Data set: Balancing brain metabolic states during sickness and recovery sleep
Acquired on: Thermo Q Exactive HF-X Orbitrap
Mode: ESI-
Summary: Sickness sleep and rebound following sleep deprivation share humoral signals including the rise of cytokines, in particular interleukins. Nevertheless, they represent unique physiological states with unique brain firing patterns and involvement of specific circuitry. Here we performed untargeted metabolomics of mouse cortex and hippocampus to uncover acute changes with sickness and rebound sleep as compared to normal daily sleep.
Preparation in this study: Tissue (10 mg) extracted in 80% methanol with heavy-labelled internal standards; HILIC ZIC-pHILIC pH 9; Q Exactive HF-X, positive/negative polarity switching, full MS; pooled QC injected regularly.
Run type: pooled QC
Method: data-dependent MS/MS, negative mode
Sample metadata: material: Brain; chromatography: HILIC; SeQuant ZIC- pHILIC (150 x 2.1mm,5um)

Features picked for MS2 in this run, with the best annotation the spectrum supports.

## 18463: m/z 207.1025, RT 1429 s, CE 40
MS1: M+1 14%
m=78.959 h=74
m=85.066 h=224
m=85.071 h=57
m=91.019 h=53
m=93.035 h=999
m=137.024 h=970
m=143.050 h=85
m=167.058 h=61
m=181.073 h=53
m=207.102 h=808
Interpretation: Likely formula C12H16O3 ([M-H]-, ion C12H15O3-). Likely class: Benzene and substituted derivatives.
Annotated peaks: m/z 85.066 C5H9O-; m/z 93.035 C6H5O-; m/z 137.024 C7H5O3- (C5H10 lost); m/z 143.050 C10H7O- (C2H8O2 lost); m/z 207.102 precursor
Possible structures for C12H16O3 [M-H]- (probability): Isoamyl salicylate, CC(C)CCOC(=O)c1ccccc1O (35%); Amyl salicylate, CCCCCOC(=O)c1ccccc1O (21%); 2-methylbutyl 2-hydroxybenzoate, CCC(C)COC(=O)c1ccccc1O (4%); not listed (40%)

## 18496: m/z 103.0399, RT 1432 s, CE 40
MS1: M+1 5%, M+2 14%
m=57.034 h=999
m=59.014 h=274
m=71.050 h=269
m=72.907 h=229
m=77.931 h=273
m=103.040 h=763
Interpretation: Composition C4H7O3-; not identified further.
Annotated peaks: m/z 57.034 C3H5O- (CH2O2 lost); m/z 59.014 C2H3O2- (C2H4O lost); m/z 103.040 precursor

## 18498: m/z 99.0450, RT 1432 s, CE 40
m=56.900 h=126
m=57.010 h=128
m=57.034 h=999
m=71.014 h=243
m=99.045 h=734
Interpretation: Likely formula C5H8O2 ([M-H]-, ion C5H7O2-).
Annotated peaks: m/z 57.034 C3H5O- (C2H2O lost); m/z 71.014 C3H3O2- (C2H4 lost); m/z 99.045 precursor
Possible structures for C5H8O2 [M-H]- (probability): Acetylacetone, CC(=O)CC(C)=O (32%); Gamma-Valerolactone, CC1CCC(=O)O1 (5%); not listed (63%)

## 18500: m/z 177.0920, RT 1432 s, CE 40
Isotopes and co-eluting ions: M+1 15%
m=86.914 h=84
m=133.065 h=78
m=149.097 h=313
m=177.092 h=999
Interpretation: Likely formula C11H14O2 ([M-H]-, ion C11H13O2-).
Annotated peaks: m/z 133.065 C9H9O- (C2H4O lost); m/z 149.097 C10H13O- (CO lost); m/z 177.092 precursor
Possible structures for C11H14O2 [M-H]- (probability): 2-hydroxy-6-methyl-3-propan-2-ylbenzaldehyde, Cc1ccc(C(C)C)c(O)c1C=O (15%); not listed (85%)

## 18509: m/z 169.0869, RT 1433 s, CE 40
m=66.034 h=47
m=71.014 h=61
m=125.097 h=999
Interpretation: Likely formula C9H14O3 ([M-H]-, ion C9H13O3-).
Annotated peaks: m/z 71.014 C3H3O2- (C6H10O lost); m/z 125.097 C8H13O- (CO2 lost)
Possible structures for C9H14O3 [M-H]- (probability): CC(=O)C1CC(C(=O)O)C1(C)C (7%); 2,2-dimethyl-4-oxocyclohexane-1-carboxylic acid, CC1(C)CC(=O)CCC1C(=O)O (7%); 3,3-dimethyl-4-oxocyclohexane-1-carboxylic acid, CC1(C)CC(C(=O)O)CCC1=O (5%); 2,2-dimethyl-5-oxocyclohexane-1-carboxylic acid, CC1(C)CCC(=O)CC1C(=O)O (4%); 1-methyl-2-oxabicyclo[2.2.2]octane-3-carboxylic acid, CC12CCC(CC1)C(C(=O)O)O2 (3%); not listed (74%)

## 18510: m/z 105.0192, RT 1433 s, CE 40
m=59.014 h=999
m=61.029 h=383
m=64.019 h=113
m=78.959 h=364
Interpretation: Composition C3H5O4-; not identified further.
Annotated peaks: m/z 59.014 C2H3O2- (CH2O2 lost); m/z 61.029 C2H5O2- (CO2 lost)

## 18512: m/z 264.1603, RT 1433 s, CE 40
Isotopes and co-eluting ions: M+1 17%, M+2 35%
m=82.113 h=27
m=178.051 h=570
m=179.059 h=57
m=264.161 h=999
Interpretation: Likely formula C15H23NO3 ([M-H]-, ion C15H22NO3-).
Annotated peaks: m/z 178.051 C9H8NO3- (C6H14 lost); m/z 264.161 precursor

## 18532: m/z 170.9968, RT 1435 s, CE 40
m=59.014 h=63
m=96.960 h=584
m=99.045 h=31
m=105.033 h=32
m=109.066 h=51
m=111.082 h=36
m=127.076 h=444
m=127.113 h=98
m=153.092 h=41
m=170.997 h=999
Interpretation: Composition C3H7O6S-; not identified further. Likely class: Organic sulfuric acids and derivatives.
Annotated peaks: m/z 59.014 C2H3O2-; m/z 96.960 HO4S- (C3H6O2 lost); m/z 170.997 precursor

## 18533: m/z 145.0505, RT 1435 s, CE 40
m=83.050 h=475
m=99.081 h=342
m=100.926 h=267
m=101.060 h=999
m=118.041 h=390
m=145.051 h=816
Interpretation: Composition C6H9O4-; not identified further. Likely class: Fatty Acyls.
Annotated peaks: m/z 83.050 C5H7O- (CH2O3 lost); m/z 101.060 C5H9O2- (CO2 lost); m/z 145.051 precursor

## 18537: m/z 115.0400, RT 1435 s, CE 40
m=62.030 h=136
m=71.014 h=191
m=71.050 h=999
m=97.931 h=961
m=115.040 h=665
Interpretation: Likely formula C5H8O3 ([M-H]-, ion C5H7O3-).
Annotated peaks: m/z 71.014 C3H3O2- (C2H4O lost); m/z 71.050 C4H7O- (CO2 lost); m/z 115.040 precursor
Possible structures for C5H8O3 [M-H]- (probability): 5-oxopentanoate, O=CCCCC(=O)O (15%); 4-hydroxypent-2-enoic acid, CC(O)C=CC(=O)O (7%); 3-hydroxypent-3-enoic acid, CC=C(O)CC(=O)O (7%); not listed (71%)

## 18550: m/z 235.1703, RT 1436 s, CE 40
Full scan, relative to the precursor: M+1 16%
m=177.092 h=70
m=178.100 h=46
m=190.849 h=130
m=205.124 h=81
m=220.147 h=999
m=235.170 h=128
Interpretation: Likely formula C15H24O2 ([M-H]-, ion C15H23O2-). Likely class: Phenols.
Annotated peaks: m/z 177.092 C11H13O2- (C4H10 lost); m/z 205.124 C13H17O2- (C2H6 lost); m/z 220.147 C14H20O2-•; m/z 235.170 precursor
Possible structures for C15H24O2 [M-H]- (probability): 2,6-di-tert-butyl-4-methoxyphenol, COc1cc(C(C)(C)C)c(O)c(C(C)(C)C)c1 (31%); 2,5-Di-tert-butyl-4-methoxyphenol, COc1cc(C(C)(C)C)c(O)cc1C(C)(C)C (16%); not listed (53%)

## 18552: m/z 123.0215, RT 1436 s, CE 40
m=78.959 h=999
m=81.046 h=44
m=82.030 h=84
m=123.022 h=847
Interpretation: Likely formula C3H9O3P ([M-H]-, ion C3H8O3P-). Likely class: Organic phosphonic acids and derivatives.
Annotated peaks: m/z 78.959 O3P- (C3H8 lost); m/z 123.022 precursor
Possible structures for C3H9O3P [M-H]- (probability): propylphosphonic acid, CCCP(=O)(O)O (28%); propan-2-ylphosphonic acid, CC(C)P(=O)(O)O (9%); not listed (63%)

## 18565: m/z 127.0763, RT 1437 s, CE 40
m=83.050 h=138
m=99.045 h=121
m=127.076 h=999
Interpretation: Likely formula C7H12O2 ([M-H]-, ion C7H11O2-).
Annotated peaks: m/z 83.050 C5H7O- (C2H4O lost); m/z 99.045 C5H7O2- (C2H4 lost); m/z 127.076 precursor
Possible structures for C7H12O2 [M-H]- (probability): 2-heptenoic acid, CCCCC=CC(=O)O (4%); Cyclohexanecarboxylic acid, O=C(O)C1CCCCC1 (4%); 3-Methyl-2-hexenoic acid, CCCC(C)=CC(=O)O (4%); 2-(2-methylcyclobutyl)acetic acid, CC1CCC1CC(=O)O (3%); not listed (85%)

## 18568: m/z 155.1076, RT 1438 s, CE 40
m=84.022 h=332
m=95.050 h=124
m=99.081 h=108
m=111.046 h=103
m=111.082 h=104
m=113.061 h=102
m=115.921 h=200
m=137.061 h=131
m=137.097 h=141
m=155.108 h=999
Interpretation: Likely formula C9H16O2 ([M-H]-, ion C9H15O2-).
Annotated peaks: m/z 95.050 C6H7O- (C3H8O lost); m/z 99.081 C6H11O- (C3H4O lost); m/z 111.046 C6H7O2- (C3H8 lost); m/z 111.082 C7H11O- (C2H4O lost); m/z 113.061 C6H9O2- (C3H6 lost); m/z 137.097 C9H13O- (H2O lost); m/z 155.108 precursor
Possible structures for C9H16O2 [M-H]- (probability): 4-Hydroxynonenal, CCCCCC(O)C=CC=O (34%); not listed (66%)

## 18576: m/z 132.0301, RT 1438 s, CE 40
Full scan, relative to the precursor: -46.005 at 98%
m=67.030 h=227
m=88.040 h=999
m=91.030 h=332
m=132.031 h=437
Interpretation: Composition C4H6NO4-; not identified further. Likely class: Carboxylic acids and derivatives.
Annotated peaks: m/z 88.040 C3H6NO2- (CO2 lost); m/z 132.031 precursor

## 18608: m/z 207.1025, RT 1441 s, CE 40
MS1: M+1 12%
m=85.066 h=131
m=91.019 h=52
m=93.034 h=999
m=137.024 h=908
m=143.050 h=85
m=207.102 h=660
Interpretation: Likely formula C12H16O3 ([M-H]-, ion C12H15O3-).
Annotated peaks: m/z 85.066 C5H9O-; m/z 93.034 C6H5O-; m/z 137.024 C7H5O3- (C5H10 lost); m/z 143.050 C10H7O- (C2H8O2 lost); m/z 207.102 precursor
Possible structures for C12H16O3 [M-H]- (probability): Isoamyl salicylate, CC(C)CCOC(=O)c1ccccc1O (36%); Amyl salicylate, CCCCCOC(=O)c1ccccc1O (21%); 2-methylbutyl 2-hydroxybenzoate, CCC(C)COC(=O)c1ccccc1O (4%); not listed (39%)

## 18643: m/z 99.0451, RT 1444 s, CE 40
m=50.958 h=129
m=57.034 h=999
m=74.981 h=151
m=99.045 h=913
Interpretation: Likely formula C5H8O2 ([M-H]-, ion C5H7O2-).
Annotated peaks: m/z 57.034 C3H5O- (C2H2O lost); m/z 99.045 precursor
Possible structures for C5H8O2 [M-H]- (probability): 4-hydroxy-3-penten-2-one, CC(=O)C=C(C)O (15%); Acetylacetone, CC(=O)CC(C)=O (8%); CCC(=O)C(C)=O (5%); not listed (72%)

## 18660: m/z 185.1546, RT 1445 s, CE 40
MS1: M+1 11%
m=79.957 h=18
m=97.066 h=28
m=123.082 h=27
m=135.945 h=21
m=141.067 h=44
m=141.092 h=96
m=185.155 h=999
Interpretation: Likely formula C11H22O2 ([M-H]-, ion C11H21O2-). Likely class: Fatty Acyls.
Annotated peaks: m/z 97.066 C6H9O- (C5H12O lost); m/z 123.082 C8H11O- (C3H10O lost); m/z 141.092 C8H13O2- (C3H8 lost); m/z 185.155 precursor

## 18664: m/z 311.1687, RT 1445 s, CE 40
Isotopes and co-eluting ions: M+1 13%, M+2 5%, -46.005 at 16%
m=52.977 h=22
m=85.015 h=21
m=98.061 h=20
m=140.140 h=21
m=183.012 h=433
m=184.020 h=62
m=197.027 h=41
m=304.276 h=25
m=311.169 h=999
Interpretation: Composition C17H27O3S-; not identified further.
Annotated peaks: m/z 183.012 C8H7O3S-; m/z 184.020 C8H8O3S-•; m/z 197.027 C9H9O3S-; m/z 311.169 precursor

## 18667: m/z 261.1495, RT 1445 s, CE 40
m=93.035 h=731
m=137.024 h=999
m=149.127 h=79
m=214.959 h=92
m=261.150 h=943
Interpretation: Likely formula C16H22O3 ([M-H]-, ion C16H21O3-). Likely class: Benzene and substituted derivatives.
Annotated peaks: m/z 93.035 C6H5O-; m/z 137.024 C7H5O3-; m/z 261.150 precursor
Possible structures for C16H22O3 [M-H]- (probability): Homosalate, CC1CC(OC(=O)c2ccccc2O)CC(C)(C)C1 (43%); [(E)-non-6-enyl] 4-hydroxybenzoate, CCC=CCCCCCOC(=O)c1ccc(O)cc1 (10%); [(E)-non-5-enyl] 4-hydroxybenzoate, CCCC=CCCCCOC(=O)c1ccc(O)cc1 (7%); not listed (40%)

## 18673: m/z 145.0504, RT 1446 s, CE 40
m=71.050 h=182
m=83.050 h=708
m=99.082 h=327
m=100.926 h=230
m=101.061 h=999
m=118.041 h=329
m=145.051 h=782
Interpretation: Composition C6H9O4-; not identified further. Likely class: Fatty Acyls.
Annotated peaks: m/z 71.050 C4H7O- (C2H2O3 lost); m/z 83.050 C5H7O- (CH2O3 lost); m/z 101.061 C5H9O2- (CO2 lost); m/z 145.051 precursor

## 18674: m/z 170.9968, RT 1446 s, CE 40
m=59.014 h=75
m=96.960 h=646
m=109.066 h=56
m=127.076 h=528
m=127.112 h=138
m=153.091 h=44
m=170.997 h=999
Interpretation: Composition C3H7O6S-; not identified further. Likely class: Organic sulfuric acids and derivatives.
Annotated peaks: m/z 59.014 C2H3O2-; m/z 96.960 HO4S- (C3H6O2 lost); m/z 170.997 precursor

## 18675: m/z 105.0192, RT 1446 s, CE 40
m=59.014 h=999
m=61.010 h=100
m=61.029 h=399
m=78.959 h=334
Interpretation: Composition C3H5O4-; not identified further.
Annotated peaks: m/z 59.014 C2H3O2- (CH2O2 lost); m/z 61.029 C2H5O2- (CO2 lost)

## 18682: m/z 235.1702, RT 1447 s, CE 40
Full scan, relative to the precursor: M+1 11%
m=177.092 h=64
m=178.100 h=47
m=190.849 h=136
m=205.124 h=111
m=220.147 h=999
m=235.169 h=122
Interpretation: Likely formula C15H24O2 ([M-H]-, ion C15H23O2-). Likely class: Phenols.
Annotated peaks: m/z 177.092 C11H13O2- (C4H10 lost); m/z 205.124 C13H17O2- (C2H6 lost); m/z 220.147 C14H20O2-•; m/z 235.169 precursor
Possible structures for C15H24O2 [M-H]- (probability): 2,6-di-tert-butyl-4-methoxyphenol, COc1cc(C(C)(C)C)c(O)c(C(C)(C)C)c1 (31%); 2,5-Di-tert-butyl-4-methoxyphenol, COc1cc(C(C)(C)C)c(O)cc1C(C)(C)C (16%); not listed (53%)

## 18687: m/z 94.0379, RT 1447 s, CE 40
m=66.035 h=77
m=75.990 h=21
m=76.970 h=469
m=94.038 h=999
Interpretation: No annotation.

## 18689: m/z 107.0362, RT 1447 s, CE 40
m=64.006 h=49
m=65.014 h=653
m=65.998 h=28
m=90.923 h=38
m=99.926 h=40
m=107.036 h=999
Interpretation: Likely formula C4H4N4 ([M-H]-, ion C4H3N4-).
Annotated peaks: m/z 65.014 C3HN2- (CH2N2 lost); m/z 107.036 precursor

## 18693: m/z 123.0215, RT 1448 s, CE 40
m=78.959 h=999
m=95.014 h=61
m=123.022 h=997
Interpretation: Likely formula C3H9O3P ([M-H]-, ion C3H8O3P-).
Annotated peaks: m/z 78.959 O3P- (C3H8 lost); m/z 123.022 precursor
Possible structures for C3H9O3P [M-H]- (probability): propylphosphonic acid, CCCP(=O)(O)O (28%); propan-2-ylphosphonic acid, CC(C)P(=O)(O)O (9%); not listed (63%)

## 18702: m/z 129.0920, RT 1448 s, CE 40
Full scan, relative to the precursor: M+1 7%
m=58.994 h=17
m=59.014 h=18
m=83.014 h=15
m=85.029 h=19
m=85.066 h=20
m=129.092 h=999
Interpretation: Likely formula C7H14O2 ([M-H]-, ion C7H13O2-). Likely class: Fatty Acyls.
Annotated peaks: m/z 59.014 C2H3O2- (C5H10 lost); m/z 85.029 C4H5O2- (C3H8 lost); m/z 85.066 C5H9O- (C2H4O lost); m/z 129.092 precursor
Possible structures for C7H14O2 [M-H]- (probability): 3,4-dimethyl valeric acid, CC(C)C(C)CC(=O)O (5%); 2,2-Dimethylpentanoic acid, CCCC(C)(C)C(=O)O (5%); 2-Ethyl-2-methylbutanoic acid, CCC(C)(CC)C(=O)O (4%); 2,2,3-trimethylbutanoic acid, CC(C)C(C)(C)C(=O)O (4%); not listed (82%)

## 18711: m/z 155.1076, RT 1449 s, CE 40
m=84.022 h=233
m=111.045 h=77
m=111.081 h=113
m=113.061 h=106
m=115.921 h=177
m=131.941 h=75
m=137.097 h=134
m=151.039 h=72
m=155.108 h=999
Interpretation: Likely formula C9H16O2 ([M-H]-, ion C9H15O2-).
Annotated peaks: m/z 111.045 C6H7O2- (C3H8 lost); m/z 111.081 C7H11O- (C2H4O lost); m/z 113.061 C6H9O2- (C3H6 lost); m/z 137.097 C9H13O- (H2O lost); m/z 155.108 precursor
Possible structures for C9H16O2 [M-H]- (probability): 4-Hydroxynonenal, CCCCCC(O)C=CC=O (34%); not listed (66%)

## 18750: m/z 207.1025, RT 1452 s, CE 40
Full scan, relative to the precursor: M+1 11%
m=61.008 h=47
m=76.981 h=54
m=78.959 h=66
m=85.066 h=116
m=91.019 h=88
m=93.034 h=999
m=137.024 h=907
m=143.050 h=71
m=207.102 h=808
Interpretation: Likely formula C12H16O3 ([M-H]-, ion C12H15O3-).
Annotated peaks: m/z 85.066 C5H9O-; m/z 93.034 C6H5O-; m/z 137.024 C7H5O3- (C5H10 lost); m/z 143.050 C10H7O- (C2H8O2 lost); m/z 207.102 precursor
Possible structures for C12H16O3 [M-H]- (probability): Isoamyl salicylate, CC(C)CCOC(=O)c1ccccc1O (36%); Amyl salicylate, CCCCCOC(=O)c1ccccc1O (21%); 2-methylbutyl 2-hydroxybenzoate, CCC(C)COC(=O)c1ccccc1O (4%); not listed (39%)

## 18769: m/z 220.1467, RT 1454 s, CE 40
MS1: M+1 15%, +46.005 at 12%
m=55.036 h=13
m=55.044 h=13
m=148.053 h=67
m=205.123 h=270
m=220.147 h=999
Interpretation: No annotation.

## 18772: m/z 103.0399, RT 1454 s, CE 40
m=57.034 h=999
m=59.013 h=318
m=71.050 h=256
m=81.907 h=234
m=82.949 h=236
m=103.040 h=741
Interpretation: Composition C4H7O3-; not identified further.
Annotated peaks: m/z 57.034 C3H5O- (CH2O2 lost); m/z 59.013 C2H3O2- (C2H4O lost); m/z 103.040 precursor

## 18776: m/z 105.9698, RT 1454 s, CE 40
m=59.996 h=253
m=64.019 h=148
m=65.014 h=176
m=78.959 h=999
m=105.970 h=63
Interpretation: Composition CHNO3P-; not identified further. Another ion of the same compound would help confirm this.
Annotated peaks: m/z 78.959 O3P- (HCN lost); m/z 105.970 precursor

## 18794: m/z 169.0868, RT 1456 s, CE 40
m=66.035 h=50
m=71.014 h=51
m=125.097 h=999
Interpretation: Likely formula C9H14O3 ([M-H]-, ion C9H13O3-).
Annotated peaks: m/z 71.014 C3H3O2- (C6H10O lost); m/z 125.097 C8H13O- (CO2 lost)
Possible structures for C9H14O3 [M-H]- (probability): CC(=O)C1CC(C(=O)O)C1(C)C (7%); 2,2-dimethyl-4-oxocyclohexane-1-carboxylic acid, CC1(C)CC(=O)CCC1C(=O)O (7%); 3,3-dimethyl-4-oxocyclohexane-1-carboxylic acid, CC1(C)CC(C(=O)O)CCC1=O (5%); 2,2-dimethyl-5-oxocyclohexane-1-carboxylic acid, CC1(C)CCC(=O)CC1C(=O)O (4%); 1-methyl-2-oxabicyclo[2.2.2]octane-3-carboxylic acid, CC12CCC(CC1)C(C(=O)O)O2 (3%); not listed (74%)

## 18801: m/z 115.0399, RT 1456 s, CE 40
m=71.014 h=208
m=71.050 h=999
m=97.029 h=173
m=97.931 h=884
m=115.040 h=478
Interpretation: Likely formula C5H8O3 ([M-H]-, ion C5H7O3-).
Annotated peaks: m/z 71.014 C3H3O2- (C2H4O lost); m/z 71.050 C4H7O- (CO2 lost); m/z 97.029 C5H5O2- (H2O lost); m/z 115.040 precursor
Possible structures for C5H8O3 [M-H]- (probability): 5-oxopentanoate, O=CCCCC(=O)O (15%); 4-hydroxypent-2-enoic acid, CC(O)C=CC(=O)O (7%); 3-hydroxypent-3-enoic acid, CC=C(O)CC(=O)O (7%); not listed (71%)

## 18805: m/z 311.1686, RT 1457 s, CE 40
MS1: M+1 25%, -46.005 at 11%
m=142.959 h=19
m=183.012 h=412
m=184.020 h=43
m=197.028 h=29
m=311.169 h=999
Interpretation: Composition C17H27O3S-; not identified further.
Annotated peaks: m/z 183.012 C8H7O3S-; m/z 184.020 C8H8O3S-•; m/z 197.028 C9H9O3S-; m/z 311.169 precursor

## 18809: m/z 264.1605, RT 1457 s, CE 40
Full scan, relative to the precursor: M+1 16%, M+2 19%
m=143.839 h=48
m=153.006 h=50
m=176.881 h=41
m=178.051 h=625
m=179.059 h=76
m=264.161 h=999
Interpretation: Likely formula C15H23NO3 ([M-H]-, ion C15H22NO3-).
Annotated peaks: m/z 178.051 C9H8NO3- (C6H14 lost); m/z 179.059 C9H9NO3-•; m/z 264.161 precursor

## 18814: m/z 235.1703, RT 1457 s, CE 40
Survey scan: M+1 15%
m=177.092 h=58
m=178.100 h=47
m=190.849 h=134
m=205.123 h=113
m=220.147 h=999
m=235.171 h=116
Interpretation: Likely formula C15H24O2 ([M-H]-, ion C15H23O2-).
Annotated peaks: m/z 177.092 C11H13O2- (C4H10 lost); m/z 205.123 C13H17O2- (C2H6 lost); m/z 220.147 C14H20O2-•; m/z 235.171 precursor
Possible structures for C15H24O2 [M-H]- (probability): 2,6-di-tert-butyl-4-methoxyphenol, COc1cc(C(C)(C)C)c(O)c(C(C)(C)C)c1 (31%); 2,5-Di-tert-butyl-4-methoxyphenol, COc1cc(C(C)(C)C)c(O)cc1C(C)(C)C (16%); not listed (53%)
